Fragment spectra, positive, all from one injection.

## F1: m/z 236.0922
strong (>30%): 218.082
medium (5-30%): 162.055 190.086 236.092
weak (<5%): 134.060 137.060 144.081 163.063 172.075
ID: C12H14NO4+; most likely C12H13NO4 as [M+H]+. No structure assigned. Retention time: 1.3 min.
Annotated peaks: 236.092 = C12H14NO4+ (precursor); 218.082 = C12H12NO3+ (loss of H2O); 190.086 = C11H12NO2+ (loss of CH2O2); 162.055 = C9H8NO2+ (loss of C3H6O2)

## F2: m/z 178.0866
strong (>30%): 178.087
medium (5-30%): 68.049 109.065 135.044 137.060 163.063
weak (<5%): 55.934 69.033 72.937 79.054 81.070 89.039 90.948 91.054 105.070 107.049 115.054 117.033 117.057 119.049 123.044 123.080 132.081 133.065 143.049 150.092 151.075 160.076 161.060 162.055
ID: Ion formula C10H12NO2+; adduct and structure open. Retention time: 1.4 min.
Annotated peaks: 178.087 = C10H12NO2+ (precursor); 163.063 = C9H9NO2+•; 162.055 = C9H8NO2+ (loss of CH4); 161.060 = C10H9O2+ (loss of NH3); 160.076 = C10H10NO+ (loss of H2O); 151.075 = C9H11O2+ (loss of HCN); 150.092 = C9H12NO+ (loss of CO); 143.049 = C10H7O+ (loss of H2O + NH3); 137.060 = C8H9O2+ (loss of C2H3N); 135.044 = C8H7O2+ (loss of C2H5N); 133.065 = C9H9O+ (loss of CH3NO); 132.081 = C9H10N+ (loss of CH2O2); 123.044 = C7H7O2+ (loss of C3H5N); 119.049 = C8H7O+ (loss of C2H5NO); 117.033 = C8H5O+ (loss of C2H7NO); 115.054 = C9H7+ (loss of CH5NO2); 109.065 = C7H9O+ (loss of C3H3NO); 105.070 = C8H9+ (loss of C2H3NO2); 91.054 = C7H7+ (loss of C3H5NO2); 89.039 = C7H5+ (loss of C3H7NO2); 81.070 = C6H9+ (loss of C4H3NO2); 79.054 = C6H7+ (loss of C4H5NO2); 68.049 = C4H6N+

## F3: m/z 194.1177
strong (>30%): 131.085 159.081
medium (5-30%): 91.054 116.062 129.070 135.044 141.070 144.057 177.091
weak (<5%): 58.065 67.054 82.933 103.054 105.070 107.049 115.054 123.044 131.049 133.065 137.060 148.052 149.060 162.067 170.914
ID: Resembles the [M+H]+ spectrum of Salsolinol (CC1NCCc2cc(O)c(O)cc21, m/z 180.1019); the precursor differs by +CH2. 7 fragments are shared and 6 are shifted. Likely C11H15NO2, observed as [M+H]+. Suggests one more CH2 (methylated form or homolog). The scaffold is a hypothesis. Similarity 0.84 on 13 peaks. Retention time: 1.4 min.
Annotated peaks: 177.091 = C11H13O2+ (loss of NH3); 159.081 = C11H11O+ (loss of H2O + NH3); 149.060 = C9H9O2+ (loss of C2H7N); 141.070 = C11H9+ (loss of 2 H2O + NH3); 137.060 = C8H9O2+ (loss of C3H7N); 135.044 = C8H7O2+ (loss of C3H9N); 133.065 = C9H9O+ (loss of C2H7NO); 131.085 = C10H11+ (loss of CH5NO2); 129.070 = C10H9+ (loss of CH7NO2); 123.044 = C7H7O2+ (loss of C4H9N); 115.054 = C9H7+ (loss of C2H9NO2); 107.049 = C7H7O+ (loss of C4H9NO); 105.070 = C8H9+ (loss of C3H7NO2); 91.054 = C7H7+

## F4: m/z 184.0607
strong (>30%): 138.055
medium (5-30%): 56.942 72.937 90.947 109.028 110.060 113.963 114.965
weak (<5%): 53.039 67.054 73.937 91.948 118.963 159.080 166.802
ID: Ion formula C8H10NO4+; adduct and structure open. Retention time: 1.4 min.
Annotated peaks: 138.055 = C7H8NO2+ (loss of CH2O2); 110.060 = C6H8NO+ (loss of C2H2O3); 109.028 = C6H5O2+ (loss of C2H5NO2)
Candidates for C8H9NO4 [M+H]+, with the chance of each: 2-(4-methyl-2,6-dioxo-3H-pyridin-1-yl)acetic acid, CC1=CC(=O)N(CC(=O)O)C(=O)C1 14%; none of these 86%

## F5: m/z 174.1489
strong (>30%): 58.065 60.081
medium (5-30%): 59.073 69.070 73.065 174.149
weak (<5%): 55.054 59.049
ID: Ion formula C9H20NO2+; adduct and structure open. Retention time: 1.4 min.
Annotated peaks: 174.149 = C9H20NO2+ (precursor); 73.065 = C4H9O+; 69.070 = C5H9+; 60.081 = C3H10N+; 58.065 = C3H8N+

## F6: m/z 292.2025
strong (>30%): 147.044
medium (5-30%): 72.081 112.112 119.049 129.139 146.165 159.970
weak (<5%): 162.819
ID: C16H26N3O2+; most likely C16H25N3O2 as [M+H]+. No structure assigned. Retention time: 1.4 min.
Annotated peaks: 147.044 = C9H7O2+; 146.165 = C7H20N3+; 129.139 = C7H17N2+; 119.049 = C8H7O+; 112.112 = C7H14N+; 72.081 = C4H10N+
Candidates for C16H25N3O2 [M+H]+, with the chance of each: NCCCCNCCCNC(=O)C=Cc1ccc(O)cc1 (in silico) 19%; p-Coumaroyl spermidine, NCCCNCCCCNC(=O)C=Cc1ccc(O)cc1 13%; none of these 68%

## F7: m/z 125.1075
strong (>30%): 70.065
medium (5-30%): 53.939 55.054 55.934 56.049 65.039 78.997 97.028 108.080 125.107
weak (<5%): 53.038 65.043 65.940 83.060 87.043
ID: Ion formula C7H13N2+; adduct and structure open. Retention time: 1.5 min.
Annotated peaks: 125.107 = C7H13N2+ (precursor); 108.080 = C7H10N+ (loss of NH3); 70.065 = C4H8N+ (loss of C3H5N); 65.039 = C5H5+ (loss of C2H8N2); 56.049 = C3H6N+ (loss of C4H7N); 55.054 = C4H7+ (loss of C3H6N2); 53.038 = C4H5+ (loss of C3H8N2)

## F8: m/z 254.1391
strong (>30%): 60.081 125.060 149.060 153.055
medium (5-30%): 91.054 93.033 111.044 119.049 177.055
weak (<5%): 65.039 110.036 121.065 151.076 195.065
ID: Ion formula C13H20NO4+; adduct and structure open. Retention time: 1.5 min.
Annotated peaks: 177.055 = C10H9O3+ (loss of C3H11NO); 153.055 = C8H9O3+; 149.060 = C9H9O2+; 125.060 = C7H9O2+; 119.049 = C8H7O+; 111.044 = C6H7O2+; 93.033 = C6H5O+; 91.054 = C7H7+; 60.081 = C3H10N+

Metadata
Species: Piper
Instrument: Orbitrap ID-X
Study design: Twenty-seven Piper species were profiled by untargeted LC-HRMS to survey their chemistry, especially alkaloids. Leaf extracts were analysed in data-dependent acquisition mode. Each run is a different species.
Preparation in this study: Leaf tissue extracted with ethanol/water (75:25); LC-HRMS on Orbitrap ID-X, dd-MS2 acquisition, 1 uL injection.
Extract: ethanol/water 75:25
Method: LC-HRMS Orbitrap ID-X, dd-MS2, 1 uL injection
Material: leaf
Dataset: Piper Plants LC-HRMS Screening
Accession: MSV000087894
